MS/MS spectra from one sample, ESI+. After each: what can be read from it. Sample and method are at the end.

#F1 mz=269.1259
{62.9821, 0.05}
{84.0810, 0.07} = C5H10N+
{91.8905, 0.05}
{115.1369, 0.05}
{123.0812, 0.06} = C8H11O+
{180.0666, 0.12} = C10H9N2Na+•
{182.0582, 0.77} = C10H9NNaO+
{183.0616, 0.10}
{193.8827, 0.07}
{209.1222, 0.06}
{210.0530, 1.00} = C11H9NNaO2+
{211.0567, 0.15}
{262.9256, 0.05}
{269.1269, 0.43} = C14H18N2NaO2+ (precursor)
Interpretation: Ion formula C14H18N2NaO2+; adduct and structure open. Another ion of the same compound would help confirm this. Observed at 101 s.

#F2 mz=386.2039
{70.0655, 0.64} = C4H8N+
{97.0286, 0.07} = C5H5O2+
{114.0665, 0.48} = C4H8N3O+
{116.0708, 0.53} = C5H10NO2+
{166.0977, 0.39} = C8H12N3O+
{192.0661, 0.09} = C10H10NO3+
{197.1291, 0.07} = C10H17N2O2+
{212.1034, 0.11} = C9H14N3O3+
{225.1348, 0.12} = C10H17N4O2+
{229.1299, 0.37} = C9H17N4O3+
{243.1343, 0.21} = C11H19N2O4+
{271.1401, 0.22} = C11H19N4O4+
{323.1713, 0.19} = C15H23N4O4+
{386.2035, 1.00} = C16H28N5O6+ (precursor)
Interpretation: Tentative composition C16H28N5O6+. Observed at 102 s.

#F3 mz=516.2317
{72.0811, 0.39} = C4H10N+
{84.0446, 0.21} = C4H6NO+
{102.0551, 0.84} = C4H8NO2+
{116.0708, 0.44} = C5H10NO2+
{127.0505, 0.28} = C5H7N2O2+
{145.0612, 0.60} = C5H9N2O3+
{173.0561, 0.51} = C6H9N2O4+
{183.1133, 0.20} = C9H15N2O2+
{215.1395, 0.23} = C10H19N2O3+
{274.1035, 0.23} = C10H16N3O6+
{302.0983, 1.00} = C11H16N3O7+
{303.1022, 0.19}
{373.1727, 0.24} = C15H25N4O7+
{401.1685, 0.29}
Interpretation: C21H34N5O10+; most likely C21H33N5O10 as [M+H]+. No structure assigned. Likely class: Polypeptides. Observed at 103 s.
Structure candidates for C21H33N5O10 [M+H]+, most likely first: CC(C)C(NC(=O)C(CCC(=O)O)NC(=O)CNC(=O)C(N)CC(=O)O)C(=O)N1CCCC1C(=O)O (in silico), p=19% | other, p=81%

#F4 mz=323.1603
{70.0656, 0.05} = C4H8N+
{84.0812, 0.04}
{108.0784, 0.03}
{128.0711, 0.04} = C6H10NO2+
{132.0658, 0.06} = C5H10NO3+
{144.0812, 0.18} = C10H10N+
{145.0290, 0.14} = C9H5O2+
{147.1135, 0.04}
{177.0550, 1.00} = C10H9O3+
{178.0588, 0.08}
{185.1083, 0.03}
{305.1503, 0.04} = C16H21N2O4+
{314.1712, 0.04}
{323.1596, 0.15} = C16H23N2O5+ (precursor)
Interpretation: C16H23N2O5+; most likely C16H22N2O5 as [M+H]+. No structure assigned. Observed at 104 s.
Structure candidates for C16H22N2O5 [M+H]+, most likely first: Feruloyl lysine, COc1cc(C=CC(=O)NCCCCC(N)C(=O)O)ccc1O (in silico), p=12% | COc1cc(C=CC(=O)NC(CCCCN)C(=O)O)ccc1O (in silico), p=3% | other, p=85%

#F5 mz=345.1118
{72.0811, 0.14} = C4H10N+
{86.0965, 0.05} = C5H12N+
{89.0598, 0.03}
{89.1074, 0.07} = C4H13N2+
{145.0288, 0.16} = C9H5O2+
{177.0550, 1.00} = C10H9O3+
{178.0583, 0.10}
{248.1283, 0.36} = C14H18NO3+
{249.1317, 0.05}
{257.0117, 0.05} = C10H9O6S+
{265.1548, 0.34} = C14H21N2O3+
{266.1582, 0.05}
{328.0852, 0.06} = C14H18NO6S+
{345.1118, 0.14} = C14H21N2O6S+ (precursor)
Interpretation: C14H21N2O6S+; most likely C14H20N2O6S as [M+H]+. No structure assigned. Observed at 105 s.
Structure candidates for C14H20N2O6S [M+H]+, most likely first: COc1cc(C=CC(O)=NCCCCN)ccc1OS(=O)(=O)O, p=45% | other, p=55%

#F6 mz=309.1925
{72.0811, 0.15} = C4H10N+
{114.1028, 0.21} = C5H12N3+
{115.0868, 0.15} = C5H11N2O+
{137.0601, 0.21} = C8H9O2+
{163.0754, 0.03} = C10H11O2+
{167.0706, 0.04} = C9H11O3+
{179.0706, 0.10} = C10H11O3+
{213.1125, 0.08}
{249.1599, 0.14} = C14H21N2O2+
{250.1440, 0.37} = C14H20NO3+
{251.1475, 0.06}
{292.1658, 0.22} = C15H22N3O3+
{293.1692, 0.04}
{309.1923, 1.00} = C15H25N4O3+ (precursor)
Interpretation: C15H25N4O3+; most likely C15H24N4O3 as [M+H]+. No structure assigned. Observed at 106 s.
Structure candidates for C15H24N4O3 [M+H]+, most likely first: COc1cc(CCC(=O)NCCCCNC(=N)N)ccc1O (in silico), p=13% | COc1ccc(CCC(=O)NCCCCNC(=N)N)cc1O (in silico), p=7% | other, p=80%

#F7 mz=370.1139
{69.0340, 0.05} = C4H5O+
{70.0656, 0.07} = C4H8N+
{84.0809, 0.05} = C5H10N+
{85.0287, 0.15} = C4H5O2+
{86.0967, 0.05} = C5H12N+
{97.0286, 0.07} = C5H5O2+
{116.0710, 0.07} = C5H10NO2+
{127.0394, 0.05} = C6H7O3+
{162.0551, 1.00} = C9H8NO2+
{163.0589, 0.07}
{190.0502, 0.33} = C10H8NO3+
{191.0536, 0.05}
{208.0607, 0.34} = C10H10NO4+
{326.1694, 0.06}
Interpretation: C16H20NO9+; most likely C16H19NO9 as [M+H]+. No structure assigned. Observed at 107 s.
Structure candidates for C16H19NO9 [M+H]+, most likely first: 7-hydroxy-2-oxindole-3-acetic acid beta-glucoside, O=C(O)CC1C(=O)Nc2c(OC3OC(CO)C(O)C(O)C3O)cccc21, p=14% | other, p=86%

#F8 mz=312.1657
{61.0289, 0.07} = C2H5O2+
{69.0338, 0.08} = C4H5O+
{69.0702, 0.17} = C5H9+
{73.0287, 0.04}
{85.0286, 1.00} = C4H5O2+
{86.0320, 0.05}
{87.0805, 0.07} = C5H11O+
{91.0391, 0.08} = C3H7O3+
{97.0285, 0.23} = C5H5O2+
{99.0442, 0.05} = C5H7O2+
{109.0287, 0.07} = C6H5O2+
{127.0393, 0.35} = C6H7O3+
{145.0499, 0.56} = C6H9O4+
{163.0602, 0.07} = C6H11O5+
Interpretation: C12H26NO8+; most likely C12H22O8 as [M+NH4]+. No structure assigned. Observed at 114 s.

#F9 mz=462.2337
{72.0812, 0.07}
{95.0491, 0.07} = C6H7O+
{135.0805, 0.10} = C9H11O+
{165.0915, 0.06} = C10H13O2+
{175.0759, 0.13} = C11H11O2+
{175.1124, 0.06} = C12H15O+
{187.1120, 0.11} = C13H15O+
{203.1075, 0.09} = C13H15O2+
{217.1225, 0.06} = C14H17O2+
{229.1222, 0.10} = C15H17O2+
{247.1328, 0.23} = C15H19O3+
{248.1370, 0.06}
{265.1436, 1.00} = C15H21O4+
{266.1469, 0.21}
Interpretation: C21H36NO10+; most likely C21H32O10 as [M+NH4]+. No structure assigned. Likely class: Prenol lipids. Observed at 114 s.
Structure candidates for C21H32O10 [M+NH4]+, most likely first: dihydrophaseic acid 4-O-glucoside, CC(C=CC1(O)C2(C)COC1(C)CC(OC1OC(CO)C(O)C(O)C1O)C2)=CC(=O)O, p=27% | CC1C2(OC3OC(CO)C(O)C(O)C3O)CC34CC(=O)OC3(CC(O)C4C)C1(C)CO2, p=5% | other, p=68%

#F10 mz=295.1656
{84.0808, 0.02}
{86.0966, 0.05} = C5H12N+
{91.0542, 0.02} = C7H7+
{96.0445, 0.05}
{105.0337, 0.10}
{116.0709, 0.02}
{119.0495, 0.04} = C8H7O+
{121.0651, 0.02} = C8H9O+
{132.1024, 0.02} = C6H14NO2+
{136.0761, 1.00} = C8H10NO+
{137.0794, 0.09}
{150.0777, 0.10}
{249.1598, 0.02} = C14H21N2O2+
{295.1654, 0.12} = C15H23N2O4+ (precursor)
Interpretation: [M+H]+ of H-Tyr-Leu-OH (C15H22N2O4); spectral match. C(=O)(O)C(CC(C)C)NC(=O)C(N)Cc1ccc(O)cc1 The spectrum does not separate it from H-Tyr-Ile-OH (CCC(C)C(NC(=O)C(N)Cc1ccc(O)cc1)C(=O)O). Observed at 125 s.

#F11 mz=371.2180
{70.0655, 0.48} = C4H8N+
{72.0811, 0.14} = C4H10N+
{81.0336, 0.19} = C5H5O+
{86.0965, 0.19} = C5H12N+
{164.1073, 0.69} = C10H14NO+
{196.1339, 0.19} = C11H18NO2+
{210.1126, 0.25} = C11H16NO3+
{212.1285, 0.32} = C11H18NO3+
{215.1391, 0.27} = C10H19N2O3+
{277.1912, 0.21} = C16H25N2O2+
{323.1967, 1.00} = C17H27N2O4+
{324.1999, 0.18}
{353.2071, 0.15} = C18H29N2O5+
{371.2186, 0.22} = C18H31N2O6+ (precursor)
Interpretation: Tentative composition C18H31N2O6+. Observed at 127 s.

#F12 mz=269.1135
{84.0809, 0.07} = C5H10N+
{130.0867, 0.05} = C6H12NO2+
{134.0968, 0.58} = C9H12N+
{135.1001, 0.06}
{161.1074, 0.40} = C10H13N2+
{178.0866, 0.75} = C10H12NO2+
{179.0900, 0.09}
{179.1181, 0.04} = C10H15N2O+
{197.1290, 0.13} = C10H17N2O2+
{205.0975, 1.00} = C11H13N2O2+
{206.1010, 0.12}
{223.1079, 0.15} = C11H15N2O3+
{225.1235, 0.05} = C11H17N2O3+
{269.1134, 0.21} = C12H17N2O5+ (precursor)
Interpretation: C12H17N2O5+; most likely C12H16N2O5 as [M+H]+. No structure assigned. Observed at 128 s.
Structure candidates for C12H16N2O5 [M+H]+, most likely first: NC(CCCCn1c(C=O)ccc1C(=O)O)C(=O)O (in silico), p=18% | other, p=82%

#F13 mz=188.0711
{71.0495, 0.09}
{81.0701, 0.05}
{93.0700, 0.04}
{109.0648, 0.05}
{111.0805, 0.10}
{121.9664, 0.10}
{125.0962, 0.05}
{142.0655, 0.18} = C10H8N+
{144.0811, 0.08} = C10H10N+
{146.0603, 0.34} = C9H8NO+
{170.0602, 1.00} = C11H8NO+
{170.0967, 0.06}
{171.0634, 0.14}
{188.0711, 0.47} = C11H10NO2+ (precursor)
Interpretation: Ion formula C11H10NO2+; adduct and structure open. Possibly formed in the source. Observed at 129 s.

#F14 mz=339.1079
{70.0654, 0.01}
{84.0809, 0.01}
{86.0965, 0.02}
{116.0708, 0.01}
{130.0654, 0.03}
{145.0287, 0.13} = C9H5O2+
{162.0551, 0.02}
{177.0549, 1.00} = C10H9O3+
{178.0583, 0.11}
Interpretation: Ion formula C16H19O8+; adduct and structure open. Likely class: Cinnamic acids and derivatives. Observed at 133 s.

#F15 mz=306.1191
{70.0655, 0.26} = C4H8N+
{86.0966, 1.00} = C5H12N+
{107.0857, 0.19} = C8H11+
{128.0346, 0.22} = C5H6NO3+
{129.0185, 0.17} = C5H5O4+
{132.1023, 0.25} = C6H14NO2+
{137.0600, 0.09} = C8H9O2+
{139.0030, 0.09}
{149.0964, 0.12} = C10H13O+
{167.1070, 0.14} = C10H15O2+
{196.0974, 0.36} = C10H14NO3+
{224.0920, 0.22} = C11H14NO4+
{242.1027, 0.23} = C11H16NO5+
{260.1131, 0.30} = C11H18NO6+
Interpretation: Ion formula C12H20NO8+; adduct and structure open. Observed at 135 s.

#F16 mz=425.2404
{70.0654, 0.50} = C4H8N+
{72.0811, 0.22} = C4H10N+
{84.0810, 0.08} = C5H10N+
{86.0966, 0.05} = C5H12N+
{116.0708, 0.20} = C5H10NO2+
{120.0811, 0.04}
{143.1071, 0.04} = C8H15O2+
{178.0324, 0.05}
{213.1237, 1.00} = C10H17N2O3+
{214.1277, 0.09}
{240.0957, 0.12}
{264.1232, 0.04} = C14H18NO4+
{341.1500, 0.05}
{389.1714, 0.04}
Interpretation: Ion formula C20H33N4O6+; adduct and structure open. Likely class: Polypeptides. Observed at 135 s.

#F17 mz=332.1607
{70.0655, 0.41} = C4H8N+
{72.0811, 1.00} = C4H10N+
{74.0604, 0.36} = C3H8NO+
{84.0809, 0.69} = C5H10N+
{86.0966, 0.78} = C5H12N+
{116.0711, 0.26} = C5H10NO2+
{128.1073, 0.37} = C7H14NO+
{132.1025, 0.24} = C6H14NO2+
{146.1181, 0.30} = C7H16NO2+
{173.1288, 0.62} = C8H17N2O2+
{201.1243, 0.58} = C9H17N2O3+
{233.1500, 0.32}
{288.1512, 0.40}
{332.1606, 0.41} = C17H22N3O4+ (precursor)
Interpretation: Tentative composition C17H22N3O4+. Observed at 137 s.

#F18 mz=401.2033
{70.0655, 0.17} = C4H8N+
{72.0811, 0.11} = C4H10N+
{84.0811, 0.07} = C5H10N+
{86.0966, 1.00} = C5H12N+
{100.0759, 0.04}
{116.0709, 0.38} = C5H10NO2+
{145.0974, 0.05} = C6H13N2O2+
{155.0821, 0.04}
{173.0930, 0.04} = C7H13N2O3+
{187.1086, 0.04} = C8H15N2O3+
{231.1709, 0.09} = C11H23N2O3+
{258.1457, 0.07} = C11H20N3O4+
{268.1663, 0.09} = C13H22N3O3+
{286.1404, 0.06} = C12H20N3O5+
Interpretation: C17H29N4O7+; most likely C17H28N4O7 as [M+H]+. No structure assigned. Observed at 138 s.

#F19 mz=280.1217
{74.0062, 0.11} = C2H4NS+
{88.0394, 0.06} = C3H6NO2+
{95.0856, 0.21} = C7H11+
{120.0117, 1.00} = C3H6NO2S+
{123.0806, 0.05} = C8H11O+
{132.0118, 0.04}
{141.0913, 0.05} = C8H13O2+
{216.1055, 0.12} = C10H18NO2S+
{217.0891, 0.06} = C10H17O3S+
{244.1004, 0.22} = C11H18NO3S+
{245.0841, 0.04}
{262.1109, 0.14} = C11H20NO4S+
{263.0947, 0.08} = C11H19O5S+
{280.1216, 0.12} = C11H22NO5S+ (precursor)
Interpretation: C11H22NO5S+; most likely C11H21NO5S as [M+H]+. No structure assigned. Observed at 141 s.
Structure candidates for C11H21NO5S [M+H]+, most likely first: CCCCCC(O)C(SCC(N)C(=O)O)C(=O)O (in silico), p=15% | other, p=85%

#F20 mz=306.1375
{70.0655, 0.14} = C4H8N+
{84.0809, 0.10} = C5H10N+
{86.0966, 0.41} = C5H12N+
{93.0700, 0.12} = C7H9+
{107.0857, 0.53} = C8H11+
{121.1014, 0.18} = C9H13+
{122.0274, 0.12} = C3H8NO2S+
{128.0345, 0.10} = C5H6NO3+
{132.1023, 0.13} = C6H14NO2+
{149.0964, 0.52} = C10H13O+
{167.1068, 0.34} = C10H15O2+
{202.1079, 1.00} = C9H16NO4+
{203.1116, 0.10}
{288.2537, 0.14}
Interpretation: C13H24NO5S+; most likely C13H23NO5S as [M+H]+. No structure assigned. Observed at 141 s.

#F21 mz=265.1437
{119.0858, 0.60} = C9H11+
{135.0807, 1.00} = C9H11O+
{147.0807, 0.43} = C10H11O+
{159.0806, 0.42} = C11H11O+
{159.1169, 0.45} = C12H15+
{161.0962, 0.52} = C11H13O+
{165.0912, 0.45} = C10H13O2+
{175.0757, 0.95} = C11H11O2+
{175.1120, 0.53} = C12H15O+
{187.1122, 0.55} = C13H15O+
{201.1279, 0.46} = C14H17O+
{203.1072, 0.64} = C13H15O2+
{247.1329, 0.64} = C15H19O3+
{265.1436, 0.82} = C15H21O4+ (precursor)
Interpretation: Ion formula C15H21O4+; adduct and structure open. Observed at 145 s.

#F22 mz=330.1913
{60.0812, 0.16} = C3H10N+
{72.0811, 1.00} = C4H10N+
{85.0285, 0.54} = C4H5O2+
{86.0965, 0.19} = C5H12N+
{95.0855, 0.10} = C7H11+
{105.0701, 0.12} = C8H9+
{123.0807, 0.44} = C8H11O+
{151.0756, 0.52} = C9H11O2+
{169.0861, 0.10} = C9H13O3+
{171.1494, 0.68}
{199.1445, 0.26}
{288.1512, 0.15}
{314.0959, 0.14}
{330.1914, 0.75} = C16H28NO6+ (precursor)
Interpretation: CAR 9:2;O2, C16H27NO6, [M+H]+; acylcarnitine by its class-specific fragments. The places of the oxygens and of any double bond are not determined. Observed at 145 s.

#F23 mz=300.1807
{60.0813, 0.14}
{70.0655, 0.16}
{81.0701, 0.52} = C6H9+
{85.0285, 0.16} = C4H5O2+
{99.0805, 0.97} = C6H11O+
{135.0808, 0.15} = C9H11O+
{172.0064, 0.22}
{175.0756, 0.18}
{187.1122, 0.13} = C13H15O+
{203.1071, 0.16} = C13H15O2+
{229.1226, 0.16} = C15H17O2+
{247.1329, 0.39} = C15H19O3+
{265.1436, 1.00} = C15H21O4+
{266.1469, 0.21}
Interpretation: C15H26NO5+; most likely C15H22O5 as [M+NH4]+. No structure assigned. Observed at 146 s.

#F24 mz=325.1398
{81.0337, 0.08} = C5H5O+
{84.0809, 0.17} = C5H10N+
{85.0285, 0.10} = C4H5O2+
{94.0651, 0.09} = C6H8N+
{148.1123, 0.64} = C10H14N+
{158.0967, 0.17} = C11H12N+
{175.1233, 1.00} = C11H15N2+
{182.0496, 0.08}
{191.0818, 0.49} = C10H11N2O2+
{208.0292, 0.08}
{219.1131, 0.07} = C12H15N2O2+
{237.1235, 0.15} = C12H17N2O3+
{307.1292, 0.15} = C15H19N2O5+
{325.1400, 0.14} = C15H21N2O6+ (precursor)
Interpretation: Tentative composition C15H21N2O6+. Observed at 146 s.

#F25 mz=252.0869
{117.0336, 0.02}
{130.0655, 0.02}
{144.0811, 0.02}
{145.0287, 0.33} = C9H5O2+
{146.0321, 0.03}
{177.0550, 1.00} = C10H9O3+
{178.0583, 0.11}
{233.1150, 0.01}
Interpretation: Ion formula C12H14NO5+; adduct and structure open. Observed at 147 s.

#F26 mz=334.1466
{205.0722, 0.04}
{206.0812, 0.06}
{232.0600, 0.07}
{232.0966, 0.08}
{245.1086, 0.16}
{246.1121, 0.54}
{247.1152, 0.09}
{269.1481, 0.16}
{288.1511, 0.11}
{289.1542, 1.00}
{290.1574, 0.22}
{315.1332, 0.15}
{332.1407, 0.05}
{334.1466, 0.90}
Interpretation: Not annotated. Observed at 152 s.

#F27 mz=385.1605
{70.0655, 0.09} = C4H8N+
{84.0810, 0.05} = C5H10N+
{86.0966, 0.11} = C5H12N+
{89.0598, 0.11} = C4H9O2+
{116.0708, 0.09} = C5H10NO2+
{118.0653, 0.07} = C8H8N+
{130.0654, 0.08} = C9H8N+
{137.0600, 0.05} = C8H9O2+
{160.0758, 0.27} = C10H10NO+
{188.0711, 0.26} = C11H10NO2+
{189.0747, 0.05}
{206.0816, 1.00} = C11H12NO3+
{207.0851, 0.11}
{287.1366, 0.09}
Interpretation: C17H25N2O8+; most likely C17H21NO8 as [M+NH4]+. No structure assigned. Observed at 154 s.
Structure candidates for C17H21NO8 [M+NH4]+, most likely first: O=C(O)C(Cc1c[nH]c2ccccc12)OC1OC(CO)C(O)C(O)C1O (in silico), p=12% | other, p=88%

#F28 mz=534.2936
{70.0655, 0.82} = C4H8N+
{71.0689, 0.03}
{72.0812, 0.05} = C4H10N+
{86.0966, 0.26} = C5H12N+
{91.8910, 0.05}
{116.0708, 0.18} = C5H10NO2+
{120.0813, 0.03}
{137.0600, 0.03}
{211.1446, 0.08} = C11H19N2O2+
{213.1237, 1.00} = C10H17N2O3+
{214.1270, 0.09}
{235.1695, 0.03}
{326.2081, 0.04}
{381.1015, 0.03}
Interpretation: C26H40N5O7+; most likely C26H39N5O7 as [M+H]+. No structure assigned. Observed at 159 s.

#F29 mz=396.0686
{70.0656, 0.09} = C4H8N+
{86.0968, 0.07} = C5H12N+
{120.0811, 0.27} = C8H10N+
{135.0558, 0.21} = C7H7N2O+
{136.0764, 0.08} = C8H10NO+
{150.0915, 0.13} = C9H12NO+
{151.0998, 0.10} = C9H13NO+•
{168.1022, 0.35} = C9H14NO2+
{182.0640, 0.98} = C9H12NOS+
{183.0675, 0.07}
{283.1310, 0.11}
{316.1117, 1.00} = C16H18N3O2S+
{317.1151, 0.18}
{396.0693, 0.25} = C16H18N3O5S2+ (precursor)
Interpretation: C16H18N3O5S2+; most likely C16H17N3O5S2 as [M+H]+. No structure assigned. Observed at 160 s.
Structure candidates for C16H17N3O5S2 [M+H]+, most likely first: COc1c(C)cnc(CSc2nc3ccc(OS(=O)(=O)O)cc3[nH]2)c1C (in silico), p=22% | other, p=78%

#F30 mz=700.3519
{70.0655, 0.69} = C4H8N+
{86.0965, 0.15} = C5H12N+
{102.0552, 0.06} = C4H8NO2+
{115.0505, 0.09} = C4H7N2O2+
{130.0504, 0.04} = C5H8NO3+
{132.1022, 0.04} = C6H14NO2+
{183.1495, 0.05} = C10H19N2O+
{201.1240, 0.28} = C9H17N2O3+
{229.1182, 0.08} = C10H17N2O4+
{229.1549, 1.00} = C11H21N2O3+
{230.1582, 0.11}
{244.0931, 0.06} = C9H14N3O5+
{343.1614, 0.05}
{472.2043, 0.04} = C19H30N5O9+
Interpretation: C30H50N7O12+; most likely C30H49N7O12 as [M+H]+. No structure assigned. Observed at 160 s.

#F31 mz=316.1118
{136.0761, 0.25} = C8H10NO+
{137.0840, 0.29} = C8H11NO+•
{149.0713, 0.86} = C8H9N2O+
{150.0744, 0.08}
{154.0865, 0.34}
{156.1385, 0.05}
{158.1178, 0.05}
{168.0480, 1.00} = C8H10NOS+
{169.0516, 0.08}
{182.0639, 0.05}
{282.1239, 0.03} = C16H16N3O2+
{283.1317, 0.26} = C16H17N3O2+•
{284.1353, 0.04}
{316.1117, 0.83} = C16H18N3O2S+ (precursor)
Interpretation: Omeprazole 4-desmethylthioether, C16H17N3O2S, [M+H]+, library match (level 2). SMILES COc1ccc2[nH]c(SCc3[nH]cc(C)c(=O)c3C)nc2c1 Possibly an in-source product of F29. Observed at 160 s.

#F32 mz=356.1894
{82.0653, 0.13} = C5H8N+
{84.0809, 0.14} = C5H10N+
{111.0265, 0.09} = C6H7S+
{111.0807, 0.13} = C7H11O+
{133.1016, 0.06} = C10H13+
{137.0965, 0.06} = C9H13O+
{147.0808, 0.06} = C10H11O+
{215.1432, 0.16} = C15H19O+
{217.1589, 1.00} = C15H21O+
{218.1623, 0.16}
{249.1310, 0.29} = C15H21OS+
{321.1520, 0.33} = C18H25O3S+
{338.1786, 0.44} = C18H28NO3S+
{339.1821, 0.09}
Interpretation: Ion formula C18H30NO4S+; adduct and structure open. Observed at 161 s.

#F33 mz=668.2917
{85.0285, 0.12} = C4H5O2+
{95.0128, 0.23} = C5H3O2+
{95.0492, 0.20} = C6H7O+
{97.0285, 0.13} = C5H5O2+
{105.0700, 0.12} = C8H9+
{133.0651, 0.10} = C9H9O+
{161.0599, 1.00} = C10H9O2+
{162.0631, 0.09}
{187.0757, 0.10} = C12H11O2+
{197.0965, 0.08} = C14H13O+
{213.0913, 0.08} = C14H13O2+
{375.1805, 0.21} = C21H27O6+
{425.1961, 0.29} = C25H29O6+
{471.2018, 0.09} = C26H31O8+
Interpretation: C32H46NO14+; most likely C32H42O14 as [M+NH4]+. No structure assigned. Observed at 168 s.
Structure candidates for C32H42O14 [M+NH4]+, most likely first: CC1(C)OC2CC(=O)OCC23C1CC(=O)C1(C)C3CCC(C)(C(OC2OC(CO)C(O)C(O)C2O)c2ccoc2)C12OC2C(=O)O, p=47% | Ichangin 4-glucoside, CC(C)(O)C1CC(=O)C2(C)C(CCC3(C)C(c4ccoc4)OC(=O)C4OC432)C12COC(=O)CC2OC1OC(CO)C(O)C(O)C1O, p=8% | CC(C)(OC1OC(CO)C(O)C(O)C1O)C1CC(=O)C2(C)C(CCC3(C)C(c4ccoc4)OC(=O)C4OC432)C12COC(=O)CC2O, p=3% | other, p=42%

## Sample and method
Sample origin: Homo sapiens
Mass spectrometer: Q Exactive
Study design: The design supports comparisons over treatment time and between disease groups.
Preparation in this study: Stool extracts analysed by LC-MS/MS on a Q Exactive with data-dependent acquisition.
Clinical group: Crohn's disease
Material: feces
Time: week 14
Study: Untargeted Metabolomics Samples UCSD
